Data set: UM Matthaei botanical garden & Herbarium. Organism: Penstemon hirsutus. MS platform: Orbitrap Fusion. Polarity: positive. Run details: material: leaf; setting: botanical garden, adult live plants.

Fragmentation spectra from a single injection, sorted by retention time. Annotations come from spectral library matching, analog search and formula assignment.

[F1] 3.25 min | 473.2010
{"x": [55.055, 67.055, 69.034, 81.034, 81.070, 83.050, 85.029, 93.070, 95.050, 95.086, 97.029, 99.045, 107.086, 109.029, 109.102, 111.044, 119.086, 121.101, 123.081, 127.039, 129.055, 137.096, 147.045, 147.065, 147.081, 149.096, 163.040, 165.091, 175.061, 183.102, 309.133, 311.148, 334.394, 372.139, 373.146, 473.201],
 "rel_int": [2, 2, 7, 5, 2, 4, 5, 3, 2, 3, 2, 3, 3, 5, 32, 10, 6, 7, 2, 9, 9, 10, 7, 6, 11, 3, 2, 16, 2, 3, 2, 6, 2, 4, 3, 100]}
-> Tentative composition C22H33O11+. Confidence 0.52.
Fragment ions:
55.055: C4H7+
67.055: C5H7+
69.034: C4H5O+
81.034: C5H5O+
81.070: C6H9+
83.050: C5H7O+
85.029: C4H5O2+
93.070: C7H9+
95.050: C6H7O+
95.086: C7H11+
97.029: C5H5O2+
99.045: C5H7O2+
107.086: C8H11+
109.029: C6H5O2+
109.102: C8H13+
111.044: C6H7O2+
119.086: C9H11+
123.081: C8H11O+
127.039: C6H7O3+
129.055: C6H9O3+
137.096: C9H13O+
147.045: C9H7O2+
175.061: C7H11O5+
183.102: C10H15O3+
309.133: C16H21O6+
311.148: C16H23O6+
473.201: C22H33O11+ precursor

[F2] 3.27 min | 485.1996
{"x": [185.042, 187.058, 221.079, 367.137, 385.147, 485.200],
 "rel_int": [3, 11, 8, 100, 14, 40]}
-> Likely formula C21H34O11 ([M+Na]+, ion C21H34NaO11+). Class: Prenol lipids. Confidence 0.99.
Fragment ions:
187.058: C6H12NaO5+
221.079: C10H14NaO4+
367.137: C16H24NaO8+
385.147: C16H26NaO9+
485.200: C21H34NaO11+ precursor

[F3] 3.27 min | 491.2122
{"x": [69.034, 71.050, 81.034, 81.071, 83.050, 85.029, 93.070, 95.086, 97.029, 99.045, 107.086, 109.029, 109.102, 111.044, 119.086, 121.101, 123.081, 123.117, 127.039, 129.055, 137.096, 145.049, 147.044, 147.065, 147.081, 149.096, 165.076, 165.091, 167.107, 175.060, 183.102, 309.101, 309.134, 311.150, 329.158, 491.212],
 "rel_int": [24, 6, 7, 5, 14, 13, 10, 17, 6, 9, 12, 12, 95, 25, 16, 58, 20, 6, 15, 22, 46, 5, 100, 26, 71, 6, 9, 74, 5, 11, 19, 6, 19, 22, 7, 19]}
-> Composition C22H35O12+; not identified further. Confidence 0.97.
Fragment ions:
69.034: C4H5O+
71.050: C4H7O+
81.034: C5H5O+
81.071: C6H9+
83.050: C5H7O+
85.029: C4H5O2+
93.070: C7H9+
95.086: C7H11+
97.029: C5H5O2+
99.045: C5H7O2+
107.086: C8H11+
109.029: C6H5O2+
109.102: C8H13+
111.044: C6H7O2+
119.086: C9H11+
123.081: C8H11O+
123.117: C9H15+
127.039: C6H7O3+
129.055: C6H9O3+
137.096: C9H13O+
145.049: C6H9O4+
147.044: C9H7O2+
175.060: C7H11O5+
183.102: C10H15O3+
309.134: C16H21O6+
311.150: C16H23O6+
491.212: C22H35O12+ precursor

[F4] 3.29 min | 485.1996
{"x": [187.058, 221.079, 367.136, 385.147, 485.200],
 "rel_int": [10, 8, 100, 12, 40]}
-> Likely formula C21H34O11 ([M+Na]+, ion C21H34NaO11+). Class: Prenol lipids. Confidence 0.99.
Fragment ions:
187.058: C6H12NaO5+
221.079: C10H14NaO4+
367.136: C16H24NaO8+
385.147: C16H26NaO9+
485.200: C21H34NaO11+ precursor

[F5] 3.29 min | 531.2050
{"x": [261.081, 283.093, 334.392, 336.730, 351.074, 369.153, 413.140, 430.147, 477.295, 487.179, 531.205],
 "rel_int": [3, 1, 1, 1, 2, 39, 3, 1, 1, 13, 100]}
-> Likely formula C22H36O13 ([M+Na]+, ion C22H36NaO13+). Confidence 0.95.
Fragment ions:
261.081: C7H17O10+
369.153: C16H26NaO8+
413.140: C17H26NaO10+
487.179: C20H32NaO12+ (C2H4O lost)
531.205: C22H36NaO13+ precursor

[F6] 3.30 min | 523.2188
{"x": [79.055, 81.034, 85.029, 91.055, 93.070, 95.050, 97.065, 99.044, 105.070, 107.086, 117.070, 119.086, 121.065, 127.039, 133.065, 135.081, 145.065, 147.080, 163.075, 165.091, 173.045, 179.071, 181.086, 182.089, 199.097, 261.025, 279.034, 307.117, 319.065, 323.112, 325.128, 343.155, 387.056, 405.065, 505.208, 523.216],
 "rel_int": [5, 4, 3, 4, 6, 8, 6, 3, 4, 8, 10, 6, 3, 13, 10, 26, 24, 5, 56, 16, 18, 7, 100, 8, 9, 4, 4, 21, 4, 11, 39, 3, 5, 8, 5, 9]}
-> Composition C26H35O11+; not identified further. Confidence 0.99.
Fragment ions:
79.055: C6H7+
81.034: C5H5O+
93.070: C7H9+
95.050: C6H7O+
97.065: C6H9O+
105.070: C8H9+
107.086: C8H11+
117.070: C9H9+
119.086: C9H11+
127.039: C6H7O3+
133.065: C9H9O+
145.065: C10H9O+
173.045: C7H9O5+
179.071: C10H11O3+
181.086: C10H13O3+
199.097: C10H15O4+
261.025: C9H9O9+
307.117: C16H19O6+
323.112: C16H19O7+
325.128: C16H21O7+
505.208: C26H33O10+ (H2O lost)
523.216: C26H35O11+ precursor

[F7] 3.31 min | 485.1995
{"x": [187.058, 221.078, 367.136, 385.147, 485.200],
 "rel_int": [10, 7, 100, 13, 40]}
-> Likely formula C21H34O11 ([M+Na]+, ion C21H34NaO11+). Confidence 0.99.
Fragment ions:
187.058: C6H12NaO5+
221.078: C10H14NaO4+
367.136: C16H24NaO8+
385.147: C16H26NaO9+
485.200: C21H34NaO11+ precursor

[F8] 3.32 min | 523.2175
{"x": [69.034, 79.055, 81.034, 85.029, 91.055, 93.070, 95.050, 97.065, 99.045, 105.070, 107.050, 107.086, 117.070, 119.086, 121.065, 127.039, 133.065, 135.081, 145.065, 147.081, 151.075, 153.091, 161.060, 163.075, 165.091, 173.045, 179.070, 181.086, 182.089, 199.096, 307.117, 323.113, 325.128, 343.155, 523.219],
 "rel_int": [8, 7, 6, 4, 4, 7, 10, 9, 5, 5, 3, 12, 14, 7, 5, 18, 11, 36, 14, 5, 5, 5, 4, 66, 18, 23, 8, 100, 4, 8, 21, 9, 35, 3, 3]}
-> Composition C26H35O11+; not identified further. Confidence 0.99.
Fragment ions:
69.034: C4H5O+
79.055: C6H7+
81.034: C5H5O+
85.029: C4H5O2+
91.055: C7H7+
93.070: C7H9+
95.050: C6H7O+
97.065: C6H9O+
99.045: C5H7O2+
105.070: C8H9+
107.086: C8H11+
117.070: C9H9+
119.086: C9H11+
121.065: C8H9O+
127.039: C6H7O3+
133.065: C9H9O+
145.065: C10H9O+
151.075: C9H11O2+
153.091: C9H13O2+
173.045: C7H9O5+
179.070: C10H11O3+
181.086: C10H13O3+
199.096: C10H15O4+
307.117: C16H19O6+
323.113: C16H19O7+
325.128: C16H21O7+
523.219: C26H35O11+ precursor

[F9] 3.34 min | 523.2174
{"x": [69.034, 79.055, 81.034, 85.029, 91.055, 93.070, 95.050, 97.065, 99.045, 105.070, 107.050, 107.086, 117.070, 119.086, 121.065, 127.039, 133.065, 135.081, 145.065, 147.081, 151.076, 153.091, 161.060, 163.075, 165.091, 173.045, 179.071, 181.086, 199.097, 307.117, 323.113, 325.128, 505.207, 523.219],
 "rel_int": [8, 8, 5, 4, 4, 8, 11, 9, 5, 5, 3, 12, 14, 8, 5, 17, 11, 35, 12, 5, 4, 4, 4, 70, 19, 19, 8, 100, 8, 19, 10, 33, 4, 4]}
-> Composition C26H35O11+; not identified further. Confidence 0.99.
Fragment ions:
69.034: C4H5O+
79.055: C6H7+
81.034: C5H5O+
85.029: C4H5O2+
91.055: C7H7+
93.070: C7H9+
95.050: C6H7O+
97.065: C6H9O+
99.045: C5H7O2+
105.070: C8H9+
107.086: C8H11+
117.070: C9H9+
119.086: C9H11+
121.065: C8H9O+
127.039: C6H7O3+
133.065: C9H9O+
145.065: C10H9O+
161.060: C10H9O2+
173.045: C7H9O5+
179.071: C10H11O3+
181.086: C10H13O3+
199.097: C10H15O4+
307.117: C16H19O6+
323.113: C16H19O7+
325.128: C16H21O7+
523.219: C26H35O11+ precursor

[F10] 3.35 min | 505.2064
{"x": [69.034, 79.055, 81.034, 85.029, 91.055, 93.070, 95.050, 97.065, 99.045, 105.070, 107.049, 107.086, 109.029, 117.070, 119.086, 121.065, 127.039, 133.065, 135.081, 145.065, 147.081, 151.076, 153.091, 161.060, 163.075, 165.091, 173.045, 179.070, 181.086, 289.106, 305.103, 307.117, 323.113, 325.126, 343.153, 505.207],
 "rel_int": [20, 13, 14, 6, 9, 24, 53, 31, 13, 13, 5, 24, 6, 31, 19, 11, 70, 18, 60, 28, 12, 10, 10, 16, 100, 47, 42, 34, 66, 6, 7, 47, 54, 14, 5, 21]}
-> Tentative composition C26H33O10+. Confidence 0.83.
Fragment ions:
69.034: C4H5O+
79.055: C6H7+
81.034: C5H5O+
85.029: C4H5O2+
91.055: C7H7+
93.070: C7H9+
95.050: C6H7O+
97.065: C6H9O+
99.045: C5H7O2+
105.070: C8H9+
107.049: C7H7O+
107.086: C8H11+
109.029: C6H5O2+
117.070: C9H9+
119.086: C9H11+
121.065: C8H9O+
127.039: C6H7O3+
133.065: C9H9O+
145.065: C10H9O+
151.076: C9H11O2+
153.091: C9H13O2+
161.060: C10H9O2+
173.045: C7H9O5+
179.070: C10H11O3+
181.086: C10H13O3+
289.106: C16H17O5+
305.103: C16H17O6+
307.117: C16H19O6+
323.113: C16H19O7+
343.153: C20H23O5+
505.207: C26H33O10+ precursor

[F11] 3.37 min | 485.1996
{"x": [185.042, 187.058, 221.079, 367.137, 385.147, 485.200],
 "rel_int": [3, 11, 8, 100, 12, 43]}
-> Likely formula C21H34O11 ([M+Na]+, ion C21H34NaO11+). Confidence 0.99.
Fragment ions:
187.058: C6H12NaO5+
221.079: C10H14NaO4+
367.137: C16H24NaO8+
385.147: C16H26NaO9+
485.200: C21H34NaO11+ precursor

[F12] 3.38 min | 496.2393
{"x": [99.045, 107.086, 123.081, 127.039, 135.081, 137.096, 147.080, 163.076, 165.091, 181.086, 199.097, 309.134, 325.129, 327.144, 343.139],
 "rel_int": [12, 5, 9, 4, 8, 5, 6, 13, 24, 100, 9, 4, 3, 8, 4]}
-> Likely formula C21H34O12 ([M+NH4]+, ion C21H38NO12+). Confidence 0.98.
Fragment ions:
99.045: C5H7O2+
107.086: C8H11+
123.081: C8H11O+
137.096: C9H13O+
181.086: C10H13O3+
199.097: C10H15O4+

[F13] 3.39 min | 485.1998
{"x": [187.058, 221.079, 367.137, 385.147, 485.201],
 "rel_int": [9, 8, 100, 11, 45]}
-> Likely formula C21H34O11 ([M+Na]+, ion C21H34NaO11+). Confidence 0.99.
Fragment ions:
187.058: C6H12NaO5+
221.079: C10H14NaO4+
367.137: C16H24NaO8+
385.147: C16H26NaO9+
485.201: C21H34NaO11+ precursor

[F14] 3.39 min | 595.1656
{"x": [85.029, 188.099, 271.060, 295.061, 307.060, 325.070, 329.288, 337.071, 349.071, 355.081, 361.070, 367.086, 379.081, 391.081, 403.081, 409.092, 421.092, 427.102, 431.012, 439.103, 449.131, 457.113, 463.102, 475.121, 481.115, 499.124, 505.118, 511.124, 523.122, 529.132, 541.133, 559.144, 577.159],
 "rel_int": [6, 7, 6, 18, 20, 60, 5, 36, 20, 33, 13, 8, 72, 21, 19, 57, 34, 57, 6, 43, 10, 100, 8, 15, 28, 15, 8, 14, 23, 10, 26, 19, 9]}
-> Neutral formula C27H30O15 ([M+H]+); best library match Vicenin 2, SMILES O=c1cc(-c2ccc(O)cc2)oc2c(C3OC(CO)C(O)C(O)C3O)c(O)c(C3OC(CO)C(O)C(O)C3O)c(O)c12. Could also be 5,7-dihydroxy-3-(4-hydroxyphenyl)-6,8-bis[3,4,5-trihydroxy-6-(hydroxymethyl)oxan-2-yl]chromen-4-one (O=c1c(-c2ccc(O)cc2)coc2c(C3OC(CO)C(O)C(O)C3O)c(O)c(C3OC(CO)C(O)C(O)C3O)c(O)c12).
Fragment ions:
85.029: C4H5O2+
295.061: C17H11O5+
307.060: C18H11O5+
325.070: C18H13O6+
337.071: C19H13O6+
355.081: C19H15O7+
367.086: C13H19O12+
427.102: C22H19O9+
457.113: C23H21O10+
463.102: C25H19O9+
481.115: C25H21O10+
499.124: C25H23O11+ (C2H8O4 lost)
505.118: C20H25O15+ (C7H6 lost)
511.124: C26H23O11+ (CH8O4 lost)
523.122: C27H23O11+ (H8O4 lost)
541.133: C27H25O12+ (3 H2O lost)
559.144: C27H27O13+ (2 H2O lost)

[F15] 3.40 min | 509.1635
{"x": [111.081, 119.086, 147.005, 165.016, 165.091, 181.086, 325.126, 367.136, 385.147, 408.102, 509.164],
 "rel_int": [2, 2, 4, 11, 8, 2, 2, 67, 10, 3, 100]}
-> Likely formula C22H30O12 ([M+Na]+, ion C22H30NaO12+). Confidence 0.99.
Fragment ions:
147.005: C6H4NaO3+
165.016: C6H6NaO4+
367.136: C16H24NaO8+
385.147: C16H26NaO9+
509.164: C22H30NaO12+ precursor

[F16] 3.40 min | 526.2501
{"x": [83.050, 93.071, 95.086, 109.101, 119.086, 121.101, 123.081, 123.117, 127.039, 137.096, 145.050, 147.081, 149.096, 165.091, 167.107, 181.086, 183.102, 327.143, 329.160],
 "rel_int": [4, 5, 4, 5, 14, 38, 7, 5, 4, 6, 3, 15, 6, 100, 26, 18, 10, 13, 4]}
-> Likely formula C22H36O13 ([M+NH4]+, ion C22H40NO13+). Confidence 0.98.
Fragment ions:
83.050: C5H7O+
93.071: C7H9+
95.086: C7H11+
109.101: C8H13+
119.086: C9H11+
123.081: C8H11O+
123.117: C9H15+
127.039: C6H7O3+
137.096: C9H13O+
181.086: C10H13O3+
183.102: C10H15O3+
329.160: C16H25O7+

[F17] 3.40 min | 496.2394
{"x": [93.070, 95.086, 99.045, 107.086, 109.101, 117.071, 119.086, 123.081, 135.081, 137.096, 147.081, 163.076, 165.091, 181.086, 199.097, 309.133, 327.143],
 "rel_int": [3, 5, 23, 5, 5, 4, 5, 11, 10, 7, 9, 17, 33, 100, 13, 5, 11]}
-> Likely formula C21H34O12 ([M+NH4]+, ion C21H38NO12+). Confidence 0.99.
Fragment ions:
95.086: C7H11+
99.045: C5H7O2+
107.086: C8H11+
109.101: C8H13+
119.086: C9H11+
123.081: C8H11O+
137.096: C9H13O+
181.086: C10H13O3+
199.097: C10H15O4+

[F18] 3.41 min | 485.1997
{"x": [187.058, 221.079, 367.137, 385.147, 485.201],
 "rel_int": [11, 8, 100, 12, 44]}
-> Likely formula C21H34O11 ([M+Na]+, ion C21H34NaO11+). Confidence 0.99.
Fragment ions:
187.058: C6H12NaO5+
221.079: C10H14NaO4+
367.137: C16H24NaO8+
385.147: C16H26NaO9+
485.201: C21H34NaO11+ precursor
